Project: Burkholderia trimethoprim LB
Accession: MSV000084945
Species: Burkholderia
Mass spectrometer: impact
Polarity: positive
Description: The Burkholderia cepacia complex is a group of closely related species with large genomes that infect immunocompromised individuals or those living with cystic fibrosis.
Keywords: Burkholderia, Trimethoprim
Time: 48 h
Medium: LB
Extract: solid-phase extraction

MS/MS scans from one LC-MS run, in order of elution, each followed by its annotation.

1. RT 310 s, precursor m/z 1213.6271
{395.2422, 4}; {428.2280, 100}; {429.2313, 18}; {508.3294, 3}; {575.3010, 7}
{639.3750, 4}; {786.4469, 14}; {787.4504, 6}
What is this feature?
No annotation.

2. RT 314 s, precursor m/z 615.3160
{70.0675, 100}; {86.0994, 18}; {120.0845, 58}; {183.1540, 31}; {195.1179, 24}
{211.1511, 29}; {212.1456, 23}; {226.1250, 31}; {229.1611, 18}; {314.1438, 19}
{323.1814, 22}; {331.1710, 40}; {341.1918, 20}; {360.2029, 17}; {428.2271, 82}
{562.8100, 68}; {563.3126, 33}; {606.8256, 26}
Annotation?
Not annotated.

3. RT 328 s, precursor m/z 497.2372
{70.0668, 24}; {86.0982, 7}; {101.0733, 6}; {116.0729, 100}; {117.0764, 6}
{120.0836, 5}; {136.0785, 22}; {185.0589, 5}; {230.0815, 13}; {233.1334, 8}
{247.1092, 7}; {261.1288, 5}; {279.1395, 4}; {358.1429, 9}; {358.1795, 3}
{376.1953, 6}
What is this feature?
Not annotated.

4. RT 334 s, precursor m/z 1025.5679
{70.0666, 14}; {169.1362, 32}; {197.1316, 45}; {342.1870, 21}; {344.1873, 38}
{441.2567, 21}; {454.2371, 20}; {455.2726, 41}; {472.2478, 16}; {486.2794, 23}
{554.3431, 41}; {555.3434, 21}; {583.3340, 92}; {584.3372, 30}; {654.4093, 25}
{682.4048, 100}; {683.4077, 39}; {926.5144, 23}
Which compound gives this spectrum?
Unassigned.

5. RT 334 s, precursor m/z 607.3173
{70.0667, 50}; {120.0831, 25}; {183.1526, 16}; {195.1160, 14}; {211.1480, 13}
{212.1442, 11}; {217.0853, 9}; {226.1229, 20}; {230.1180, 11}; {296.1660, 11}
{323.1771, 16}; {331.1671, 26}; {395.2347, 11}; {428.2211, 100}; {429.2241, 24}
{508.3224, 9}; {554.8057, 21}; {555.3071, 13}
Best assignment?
No confident match or formula.

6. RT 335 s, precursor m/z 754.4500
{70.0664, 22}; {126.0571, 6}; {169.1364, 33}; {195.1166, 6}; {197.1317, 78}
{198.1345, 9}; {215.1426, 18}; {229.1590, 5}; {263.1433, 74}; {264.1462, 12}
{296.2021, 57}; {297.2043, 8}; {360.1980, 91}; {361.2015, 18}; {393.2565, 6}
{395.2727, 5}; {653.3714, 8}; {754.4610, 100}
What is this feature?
Likely formula C39H59N7O8 ([M+H]+, ion C39H60N7O8+). Likely class: Polypeptides. Confidence 0.91.
Peaks:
395.2727 C30H35+
393.2565 C30H33+
360.1980 C13H26N7O5+
296.2021 C20H26NO+
263.1433 C19H19O+
229.1590 C16H21O+
215.1426 C15H19O+
197.1317 C15H17+
195.1166 C15H15+
Candidates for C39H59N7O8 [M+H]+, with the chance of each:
CC(C)C(N)C(=O)N1CCCC1C(=O)NC(C(=O)NC(C(=O)N1CCCC1C(=O)N1CCCC1C(=O)NC(Cc1ccccc1)C(=O)O)C(C)C)C(C)C (in silico), p=0.12
none of these, p=0.88

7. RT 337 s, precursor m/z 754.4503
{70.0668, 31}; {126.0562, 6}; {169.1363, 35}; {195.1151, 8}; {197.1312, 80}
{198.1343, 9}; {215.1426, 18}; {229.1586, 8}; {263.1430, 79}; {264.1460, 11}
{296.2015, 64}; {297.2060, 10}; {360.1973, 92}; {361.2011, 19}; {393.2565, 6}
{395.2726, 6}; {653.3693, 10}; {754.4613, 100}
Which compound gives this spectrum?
Likely formula C39H59N7O8 ([M+H]+, ion C39H60N7O8+). Confidence 0.91.
Peaks:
395.2726 C30H35+
393.2565 C30H33+
360.1973 C24H26NO2+
296.2015 C20H26NO+
263.1430 C19H19O+
229.1586 C16H21O+
215.1426 C15H19O+
Candidates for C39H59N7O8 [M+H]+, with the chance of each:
CC(C)C(N)C(=O)N1CCCC1C(=O)NC(C(=O)NC(C(=O)N1CCCC1C(=O)N1CCCC1C(=O)NC(Cc1ccccc1)C(=O)O)C(C)C)C(C)C (in silico), p=0.12
none of these, p=0.88

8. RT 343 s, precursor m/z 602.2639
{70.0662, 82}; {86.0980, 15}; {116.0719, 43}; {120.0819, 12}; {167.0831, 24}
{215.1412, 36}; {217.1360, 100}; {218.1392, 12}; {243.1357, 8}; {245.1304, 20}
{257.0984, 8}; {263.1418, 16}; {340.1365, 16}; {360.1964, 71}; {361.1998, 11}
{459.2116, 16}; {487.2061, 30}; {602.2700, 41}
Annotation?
Likely formula C29H39N5O7S ([M+H]+, ion C29H40N5O7S+). Likely class: Polypeptides. Confidence 0.97.
Peaks:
602.2700 C29H40N5O7S+ (precursor)
487.2061 C23H29N5O7+•
340.1365 C20H22NO2S+
215.1412 C13H17N3+•
Candidates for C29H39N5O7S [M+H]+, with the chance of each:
CSCCC(NC(=O)C1CCC(=O)N1)C(=O)N1CCCC1C(=O)NC(Cc1ccccc1)C(=O)N1CCCC1C(=O)O (in silico), p=0.17
none of these, p=0.83

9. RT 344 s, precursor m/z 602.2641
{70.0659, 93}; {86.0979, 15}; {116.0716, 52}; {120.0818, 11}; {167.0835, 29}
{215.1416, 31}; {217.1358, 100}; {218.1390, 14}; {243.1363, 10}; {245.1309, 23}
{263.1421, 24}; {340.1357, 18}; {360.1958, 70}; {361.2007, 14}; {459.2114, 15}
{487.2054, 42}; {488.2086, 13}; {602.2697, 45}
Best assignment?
Likely formula C29H39N5O7S ([M+H]+, ion C29H40N5O7S+). Likely class: Polypeptides. Confidence 0.98.
Peaks:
602.2697 C29H40N5O7S+ (precursor)
243.1363 C14H17N3O+•
215.1416 C13H17N3+•
120.0818 C8H10N+
116.0716 C5H10NO2+
70.0659 C4H8N+
Candidates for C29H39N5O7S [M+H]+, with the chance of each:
CSCCC(NC(=O)C1CCC(=O)N1)C(=O)N1CCCC1C(=O)NC(Cc1ccccc1)C(=O)N1CCCC1C(=O)O (in silico), p=0.17
none of these, p=0.83

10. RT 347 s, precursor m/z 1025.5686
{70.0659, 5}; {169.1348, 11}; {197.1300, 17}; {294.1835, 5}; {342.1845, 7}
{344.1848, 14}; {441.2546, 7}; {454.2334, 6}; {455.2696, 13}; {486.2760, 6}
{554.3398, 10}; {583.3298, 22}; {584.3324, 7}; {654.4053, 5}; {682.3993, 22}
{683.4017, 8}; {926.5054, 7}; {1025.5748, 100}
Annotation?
Unassigned.

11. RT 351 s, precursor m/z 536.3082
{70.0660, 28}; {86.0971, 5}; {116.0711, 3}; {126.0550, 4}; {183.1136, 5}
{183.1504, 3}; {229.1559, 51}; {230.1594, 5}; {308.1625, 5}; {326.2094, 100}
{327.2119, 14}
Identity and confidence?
Likely formula C26H41N5O7 ([M+H]+, ion C26H42N5O7+). Likely class: Polypeptides. Confidence 0.99.
Peaks:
183.1136 C9H15N2O2+
126.0550 C6H8NO2+
86.0971 C5H12N+
70.0660 C4H8N+
Candidates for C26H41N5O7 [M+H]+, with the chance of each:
CC(C)CC(NC(=O)C1CCCN1C(=O)C1CCCN1C(=O)C(NC(=O)C1CCC(=O)N1)C(C)C)C(=O)O (in silico), p=0.08
CCC(C)C(NC(=O)C1CCCN1C(=O)C1CCCN1C(=O)C(NC(=O)C1CCC(=O)N1)C(C)C)C(=O)O (in silico), p=0.05
none of these, p=0.87

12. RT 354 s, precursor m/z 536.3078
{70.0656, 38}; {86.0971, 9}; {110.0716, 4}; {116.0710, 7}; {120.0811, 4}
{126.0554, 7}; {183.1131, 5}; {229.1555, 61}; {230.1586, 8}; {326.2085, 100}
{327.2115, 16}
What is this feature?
Likely formula C26H41N5O7 ([M+H]+, ion C26H42N5O7+). Likely class: Polypeptides. Confidence 0.99.
Peaks:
326.2085 C16H28N3O4+
229.1555 C11H21N2O3+
183.1131 C9H15N2O2+
126.0554 C6H8NO2+
120.0811 C8H10N+
116.0710 C5H10NO2+
86.0971 C5H12N+
70.0656 C4H8N+
Candidates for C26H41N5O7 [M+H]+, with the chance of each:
CC(C)CC(NC(=O)C1CCCN1C(=O)C1CCCN1C(=O)C(NC(=O)C1CCC(=O)N1)C(C)C)C(=O)O (in silico), p=0.08
CCC(C)C(NC(=O)C1CCCN1C(=O)C1CCCN1C(=O)C(NC(=O)C1CCC(=O)N1)C(C)C)C(=O)O (in silico), p=0.05
none of these, p=0.87

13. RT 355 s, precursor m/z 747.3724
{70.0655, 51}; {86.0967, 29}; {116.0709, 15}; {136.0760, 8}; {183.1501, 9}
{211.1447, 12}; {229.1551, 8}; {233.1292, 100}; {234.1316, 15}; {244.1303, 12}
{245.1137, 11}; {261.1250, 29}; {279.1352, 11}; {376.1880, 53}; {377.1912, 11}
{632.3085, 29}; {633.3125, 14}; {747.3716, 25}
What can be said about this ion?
Likely formula C39H50N6O9 ([M+H]+, ion C39H51N6O9+). Likely class: Polypeptides. Confidence 0.99.
Peaks:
747.3716 C39H51N6O9+ (precursor)
632.3085 C34H42N5O7+
233.1292 C13H17N2O2+
229.1551 C11H21N2O3+
211.1447 C11H19N2O2+
183.1501 C10H19N2O+
136.0760 C8H10NO+
116.0709 C5H10NO2+
86.0967 C5H12N+
70.0655 C4H8N+
Candidates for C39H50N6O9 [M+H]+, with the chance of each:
CC(C)CC(NC(=O)C(Cc1ccccc1)NC(=O)C1CCC(=O)N1)C(=O)N1CCCC1C(=O)NC(Cc1ccc(O)cc1)C(=O)N1CCCC1C(=O)O (in silico), p=0.16
none of these, p=0.84

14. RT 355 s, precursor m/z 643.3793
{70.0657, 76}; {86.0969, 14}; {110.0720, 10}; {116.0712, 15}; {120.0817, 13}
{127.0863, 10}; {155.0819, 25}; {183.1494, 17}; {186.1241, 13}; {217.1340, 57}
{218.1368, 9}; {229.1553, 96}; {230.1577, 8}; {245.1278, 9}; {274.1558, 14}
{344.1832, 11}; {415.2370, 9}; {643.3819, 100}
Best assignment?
Likely formula C33H50N6O7 ([M+H]+, ion C33H51N6O7+). Likely class: Polypeptides. Confidence 0.97.
Peaks:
643.3819 C33H51N6O7+ (precursor)
274.1558 C15H20N3O2+
245.1278 C14H17N2O2+
229.1553 C11H21N2O3+
217.1340 C13H17N2O+
186.1241 C8H16N3O2+
183.1494 C10H19N2O+
155.0819 C7H11N2O2+
127.0863 C6H11N2O+
120.0817 C8H10N+
116.0712 C5H10NO2+
110.0720 C5H8N3+
86.0969 C5H12N+
70.0657 C4H8N+

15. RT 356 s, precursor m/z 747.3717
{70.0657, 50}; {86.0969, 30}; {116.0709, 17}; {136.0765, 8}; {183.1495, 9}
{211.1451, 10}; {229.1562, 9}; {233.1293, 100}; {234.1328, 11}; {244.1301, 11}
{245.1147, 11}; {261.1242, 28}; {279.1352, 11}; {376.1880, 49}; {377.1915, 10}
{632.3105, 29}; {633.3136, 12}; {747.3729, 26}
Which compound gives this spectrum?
Likely formula C39H50N6O9 ([M+H]+, ion C39H51N6O9+). Confidence 0.99.
Peaks:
747.3729 C39H51N6O9+ (precursor)
261.1242 C14H17N2O3+
245.1147 C11H13N6O+
244.1301 C10H18N3O4+
233.1293 C13H17N2O2+
211.1451 C11H19N2O2+
183.1495 C10H19N2O+
136.0765 C8H10NO+
116.0709 C5H10NO2+
86.0969 C5H12N+
70.0657 C4H8N+
Candidates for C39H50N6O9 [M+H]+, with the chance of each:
CC(C)CC(NC(=O)C(Cc1ccccc1)NC(=O)C1CCC(=O)N1)C(=O)N1CCCC1C(=O)NC(Cc1ccc(O)cc1)C(=O)N1CCCC1C(=O)O (in silico), p=0.16
none of these, p=0.84

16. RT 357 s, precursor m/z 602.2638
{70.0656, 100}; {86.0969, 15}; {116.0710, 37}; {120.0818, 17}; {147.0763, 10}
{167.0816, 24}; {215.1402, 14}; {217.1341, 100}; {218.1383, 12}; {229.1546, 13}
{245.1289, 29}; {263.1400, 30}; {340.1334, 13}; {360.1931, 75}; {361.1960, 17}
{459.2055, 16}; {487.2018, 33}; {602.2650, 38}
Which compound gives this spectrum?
Likely formula C29H39N5O7S ([M+H]+, ion C29H40N5O7S+). Likely class: Polypeptides. Confidence 0.98.
Peaks:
602.2650 C29H40N5O7S+ (precursor)
487.2018 C24H31N4O5S+
459.2055 C23H31N4O4S+
340.1334 C15H22N3O4S+
263.1400 C14H19N2O3+
245.1289 C14H17N2O2+
229.1546 C11H21N2O3+
217.1341 C13H17N2O+
167.0816 C8H11N2O2+
147.0763 C5H11N2O3+
120.0818 C8H10N+
116.0710 C5H10NO2+
86.0969 C5H12N+
70.0656 C4H8N+
Candidates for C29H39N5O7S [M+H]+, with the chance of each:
CSCCC(NC(=O)C1CCC(=O)N1)C(=O)N1CCCC1C(=O)NC(Cc1ccccc1)C(=O)N1CCCC1C(=O)O (in silico), p=0.17
none of these, p=0.83

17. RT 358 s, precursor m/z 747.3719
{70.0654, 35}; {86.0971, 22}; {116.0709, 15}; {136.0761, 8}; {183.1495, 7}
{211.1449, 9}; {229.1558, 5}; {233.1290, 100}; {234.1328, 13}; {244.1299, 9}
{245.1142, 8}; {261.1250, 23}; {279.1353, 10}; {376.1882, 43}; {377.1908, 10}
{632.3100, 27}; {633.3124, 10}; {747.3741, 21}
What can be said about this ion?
Likely formula C39H50N6O9 ([M+H]+, ion C39H51N6O9+). Likely class: Polypeptides. Confidence 0.99.
Peaks:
747.3741 C39H51N6O9+ (precursor)
279.1353 C15H15N6+
244.1299 C10H18N3O4+
233.1290 C13H17N2O2+
229.1558 C11H21N2O3+
211.1449 C11H19N2O2+
183.1495 C10H19N2O+
136.0761 C8H10NO+
116.0709 C5H10NO2+
86.0971 C5H12N+
70.0654 C4H8N+
Candidates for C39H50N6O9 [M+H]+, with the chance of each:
CC(C)CC(NC(=O)C(Cc1ccccc1)NC(=O)C1CCC(=O)N1)C(=O)N1CCCC1C(=O)NC(Cc1ccc(O)cc1)C(=O)N1CCCC1C(=O)O (in silico), p=0.16
none of these, p=0.84

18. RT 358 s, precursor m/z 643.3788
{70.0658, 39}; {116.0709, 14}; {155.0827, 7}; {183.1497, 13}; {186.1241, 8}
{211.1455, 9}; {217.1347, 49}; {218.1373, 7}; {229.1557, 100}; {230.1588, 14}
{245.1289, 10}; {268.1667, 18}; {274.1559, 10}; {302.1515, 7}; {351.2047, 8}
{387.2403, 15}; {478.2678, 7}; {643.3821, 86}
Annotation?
Likely formula C33H50N6O7 ([M+H]+, ion C33H51N6O7+). Likely class: Polypeptides. Confidence 0.96.
Peaks:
643.3821 C33H51N6O7+ (precursor)
387.2403 C21H31N4O3+
274.1559 C15H20N3O2+
245.1289 C14H17N2O2+
229.1557 C11H21N2O3+
217.1347 C13H17N2O+
186.1241 C8H16N3O2+
183.1497 C10H19N2O+
116.0709 C5H10NO2+
70.0658 C4H8N+

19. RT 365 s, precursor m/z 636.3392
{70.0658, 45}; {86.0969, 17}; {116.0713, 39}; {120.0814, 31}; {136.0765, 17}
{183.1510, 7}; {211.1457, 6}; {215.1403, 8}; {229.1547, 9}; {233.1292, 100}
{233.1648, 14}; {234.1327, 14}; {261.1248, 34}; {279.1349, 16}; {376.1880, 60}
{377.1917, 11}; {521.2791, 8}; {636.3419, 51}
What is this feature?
Likely formula C34H45N5O7 ([M+H]+, ion C34H46N5O7+). Confidence 0.98.
Peaks:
636.3419 C34H46N5O7+ (precursor)
279.1349 C14H19N2O4+
233.1648 C14H21N2O+
233.1292 C13H17N2O2+
229.1547 C11H21N2O3+
136.0765 C8H10NO+
120.0814 C8H10N+
116.0713 C5H10NO2+
86.0969 C5H12N+
70.0658 C4H8N+
Candidates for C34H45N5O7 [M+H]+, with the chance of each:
CCC(C)C(NC(=O)C(N)Cc1ccccc1)C(=O)N1CCCC1C(=O)NC(Cc1ccc(O)cc1)C(=O)N1CCCC1C(=O)O (in silico), p=0.07
CC(C)CC(NC(=O)C(N)Cc1ccccc1)C(=O)N1CCCC1C(=O)NC(Cc1ccc(O)cc1)C(=O)N1CCCC1C(=O)O (in silico), p=0.03
none of these, p=0.90

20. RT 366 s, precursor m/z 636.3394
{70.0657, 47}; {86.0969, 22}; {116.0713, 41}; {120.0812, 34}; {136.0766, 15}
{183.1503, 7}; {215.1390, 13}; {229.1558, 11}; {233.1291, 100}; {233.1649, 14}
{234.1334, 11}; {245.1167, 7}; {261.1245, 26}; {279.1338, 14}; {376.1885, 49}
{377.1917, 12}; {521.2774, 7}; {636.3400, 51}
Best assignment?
Likely formula C34H45N5O7 ([M+H]+, ion C34H46N5O7+). Confidence 0.97.
Peaks:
636.3400 C34H46N5O7+ (precursor)
279.1338 C14H19N2O4+
261.1245 C14H17N2O3+
245.1167 C15H17O3+
233.1649 C14H21N2O+
233.1291 C13H17N2O2+
229.1558 C11H21N2O3+
215.1390 C10H19N2O3+
183.1503 C10H19N2O+
136.0766 C8H10NO+
120.0812 C8H10N+
116.0713 C5H10NO2+
86.0969 C5H12N+
70.0657 C4H8N+
Candidates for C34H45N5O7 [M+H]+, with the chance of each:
CCC(C)C(NC(=O)C(N)Cc1ccccc1)C(=O)N1CCCC1C(=O)NC(Cc1ccc(O)cc1)C(=O)N1CCCC1C(=O)O (in silico), p=0.07
CC(C)CC(NC(=O)C(N)Cc1ccccc1)C(=O)N1CCCC1C(=O)NC(Cc1ccc(O)cc1)C(=O)N1CCCC1C(=O)O (in silico), p=0.03
none of these, p=0.90

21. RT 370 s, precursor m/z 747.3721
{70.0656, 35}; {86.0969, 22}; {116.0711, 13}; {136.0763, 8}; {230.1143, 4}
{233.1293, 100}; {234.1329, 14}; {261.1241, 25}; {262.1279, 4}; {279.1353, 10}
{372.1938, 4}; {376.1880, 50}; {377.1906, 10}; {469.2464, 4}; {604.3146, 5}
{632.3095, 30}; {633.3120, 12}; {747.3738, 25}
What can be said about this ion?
Likely formula C39H50N6O9 ([M+H]+, ion C39H51N6O9+). Likely class: Polypeptides. Confidence 0.99.
Peaks:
747.3738 C39H51N6O9+ (precursor)
632.3095 C34H42N5O7+
604.3146 C33H42N5O6+
261.1241 C14H17N2O3+
233.1293 C13H17N2O2+
136.0763 C8H10NO+
116.0711 C5H10NO2+
86.0969 C5H12N+
70.0656 C4H8N+
Candidates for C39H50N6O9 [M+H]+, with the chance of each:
CC(C)CC(NC(=O)C(Cc1ccccc1)NC(=O)C1CCC(=O)N1)C(=O)N1CCCC1C(=O)NC(Cc1ccc(O)cc1)C(=O)N1CCCC1C(=O)O (in silico), p=0.16
none of these, p=0.84

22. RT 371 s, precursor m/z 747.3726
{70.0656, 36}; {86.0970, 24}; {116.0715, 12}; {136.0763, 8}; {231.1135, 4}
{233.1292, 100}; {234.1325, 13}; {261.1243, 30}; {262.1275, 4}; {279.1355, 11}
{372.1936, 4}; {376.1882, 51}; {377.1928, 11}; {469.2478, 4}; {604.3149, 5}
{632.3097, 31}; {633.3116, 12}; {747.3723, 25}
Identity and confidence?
Likely formula C39H50N6O9 ([M+H]+, ion C39H51N6O9+). Likely class: Polypeptides. Confidence 0.99.
Peaks:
747.3723 C39H51N6O9+ (precursor)
469.2478 C30H33N2O3+
279.1355 C15H15N6+
261.1243 C14H17N2O3+
233.1292 C13H17N2O2+
136.0763 C8H10NO+
116.0715 C5H10NO2+
86.0970 C5H12N+
70.0656 C4H8N+
Candidates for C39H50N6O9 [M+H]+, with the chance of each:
CC(C)CC(NC(=O)C(Cc1ccccc1)NC(=O)C1CCC(=O)N1)C(=O)N1CCCC1C(=O)NC(Cc1ccc(O)cc1)C(=O)N1CCCC1C(=O)O (in silico), p=0.16
none of these, p=0.84

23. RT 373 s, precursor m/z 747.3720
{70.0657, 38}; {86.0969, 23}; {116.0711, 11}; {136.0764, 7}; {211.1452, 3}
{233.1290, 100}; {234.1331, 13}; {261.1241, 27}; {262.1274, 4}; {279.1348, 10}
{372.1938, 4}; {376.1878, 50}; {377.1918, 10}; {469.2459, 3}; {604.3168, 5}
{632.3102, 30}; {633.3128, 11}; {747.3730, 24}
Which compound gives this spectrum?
Likely formula C39H50N6O9 ([M+H]+, ion C39H51N6O9+). Confidence 0.99.
Peaks:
747.3730 C39H51N6O9+ (precursor)
604.3168 C38H42N3O4+
376.1878 C19H26N3O5+
261.1241 C14H17N2O3+
233.1290 C13H17N2O2+
136.0764 C8H10NO+
116.0711 C5H10NO2+
86.0969 C5H12N+
70.0657 C4H8N+
Candidates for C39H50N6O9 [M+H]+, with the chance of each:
CC(C)CC(NC(=O)C(Cc1ccccc1)NC(=O)C1CCC(=O)N1)C(=O)N1CCCC1C(=O)NC(Cc1ccc(O)cc1)C(=O)N1CCCC1C(=O)O (in silico), p=0.16
none of these, p=0.84

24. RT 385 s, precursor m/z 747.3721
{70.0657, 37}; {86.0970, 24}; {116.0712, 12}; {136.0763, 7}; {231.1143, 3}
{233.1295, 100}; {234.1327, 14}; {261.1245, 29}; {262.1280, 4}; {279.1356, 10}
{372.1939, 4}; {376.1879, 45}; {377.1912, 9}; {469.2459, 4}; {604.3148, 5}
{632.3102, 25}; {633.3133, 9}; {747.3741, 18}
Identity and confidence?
Likely formula C39H50N6O9 ([M+H]+, ion C39H51N6O9+). Likely class: Polypeptides. Confidence 0.99.
Peaks:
747.3741 C39H51N6O9+ (precursor)
376.1879 C19H26N3O5+
279.1356 C15H15N6+
261.1245 C14H17N2O3+
233.1295 C13H17N2O2+
136.0763 C8H10NO+
116.0712 C5H10NO2+
86.0970 C5H12N+
70.0657 C4H8N+
Candidates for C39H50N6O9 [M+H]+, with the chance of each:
CC(C)CC(NC(=O)C(Cc1ccccc1)NC(=O)C1CCC(=O)N1)C(=O)N1CCCC1C(=O)NC(Cc1ccc(O)cc1)C(=O)N1CCCC1C(=O)O (in silico), p=0.16
none of these, p=0.84

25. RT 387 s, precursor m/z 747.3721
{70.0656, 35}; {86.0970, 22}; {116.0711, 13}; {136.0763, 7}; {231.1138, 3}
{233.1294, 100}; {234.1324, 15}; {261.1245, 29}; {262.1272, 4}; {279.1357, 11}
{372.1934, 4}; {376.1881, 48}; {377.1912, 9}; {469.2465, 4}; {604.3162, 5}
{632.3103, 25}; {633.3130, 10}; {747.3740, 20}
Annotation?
Likely formula C39H50N6O9 ([M+H]+, ion C39H51N6O9+). Confidence 0.99.
Peaks:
747.3740 C39H51N6O9+ (precursor)
604.3162 C38H42N3O4+
279.1357 C15H15N6+
261.1245 C14H17N2O3+
233.1294 C13H17N2O2+
136.0763 C8H10NO+
116.0711 C5H10NO2+
86.0970 C5H12N+
70.0656 C4H8N+
Candidates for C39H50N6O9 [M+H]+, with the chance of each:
CC(C)CC(NC(=O)C(Cc1ccccc1)NC(=O)C1CCC(=O)N1)C(=O)N1CCCC1C(=O)NC(Cc1ccc(O)cc1)C(=O)N1CCCC1C(=O)O (in silico), p=0.16
none of these, p=0.84

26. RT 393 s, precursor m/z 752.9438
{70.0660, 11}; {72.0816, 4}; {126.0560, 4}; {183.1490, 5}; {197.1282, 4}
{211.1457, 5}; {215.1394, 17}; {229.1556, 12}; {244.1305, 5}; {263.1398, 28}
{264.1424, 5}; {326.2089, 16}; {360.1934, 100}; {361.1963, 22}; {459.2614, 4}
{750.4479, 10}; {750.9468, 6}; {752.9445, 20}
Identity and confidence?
Unassigned.

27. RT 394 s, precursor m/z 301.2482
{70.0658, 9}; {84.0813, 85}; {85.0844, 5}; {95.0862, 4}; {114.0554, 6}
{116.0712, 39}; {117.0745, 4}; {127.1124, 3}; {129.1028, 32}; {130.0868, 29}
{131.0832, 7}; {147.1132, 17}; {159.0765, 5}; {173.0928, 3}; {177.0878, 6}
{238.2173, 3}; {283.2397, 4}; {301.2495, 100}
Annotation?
Ion formula C16H33N2O3+; adduct and structure open. Likely class: Carboxylic acids and derivatives. Confidence 1.00.
Peaks:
301.2495 C16H33N2O3+ (precursor)
238.2173 C15H28NO+ (CH5NO2 lost)
159.0765 C6H11N2O3+
147.1132 C6H15N2O2+
130.0868 C6H12NO2+
129.1028 C6H13N2O+
116.0712 C5H10NO2+
114.0554 C5H8NO2+
95.0862 C7H11+
84.0813 C5H10N+
70.0658 C4H8N+

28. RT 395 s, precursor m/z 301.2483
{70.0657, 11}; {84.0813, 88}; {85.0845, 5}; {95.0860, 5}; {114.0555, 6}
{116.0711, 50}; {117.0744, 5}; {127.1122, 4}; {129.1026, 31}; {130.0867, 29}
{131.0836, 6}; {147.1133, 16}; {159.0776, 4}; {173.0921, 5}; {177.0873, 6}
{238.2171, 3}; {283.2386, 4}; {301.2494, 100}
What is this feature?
Ion formula C16H33N2O3+; adduct and structure open. Likely class: Carboxylic acids and derivatives. Confidence 1.00.
Peaks:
301.2494 C16H33N2O3+ (precursor)
283.2386 C16H31N2O2+ (H2O lost)
173.0921 C7H13N2O3+
147.1133 C6H15N2O2+
130.0867 C6H12NO2+
129.1026 C6H13N2O+
127.1122 C8H15O+
116.0711 C5H10NO2+
114.0555 C5H8NO2+
95.0860 C7H11+
84.0813 C5H10N+
70.0657 C4H8N+

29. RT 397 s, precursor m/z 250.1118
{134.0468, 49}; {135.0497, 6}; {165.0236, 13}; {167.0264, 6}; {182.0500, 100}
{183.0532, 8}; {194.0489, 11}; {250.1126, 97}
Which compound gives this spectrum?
Likely formula C11H15N5S ([M+H]+, ion C11H16N5S+). Likely class: Imidazopyrimidines. Confidence 0.98.
Peaks:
250.1126 C11H16N5S+ (precursor)
194.0489 C7H8N5S+ (C4H8 lost)
182.0500 C6H8N5S+ (C5H8 lost)
165.0236 C6H5N4S+ (C5H11N lost)
134.0468 C5H4N5+
Candidates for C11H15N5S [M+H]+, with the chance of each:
N-(3-methylbut-2-enyl)-2-methylsulfanyl-7H-purin-6-amine, CSc1nc(NCC=C(C)C)c2[nH]cnc2n1, p=0.34
none of these, p=0.66
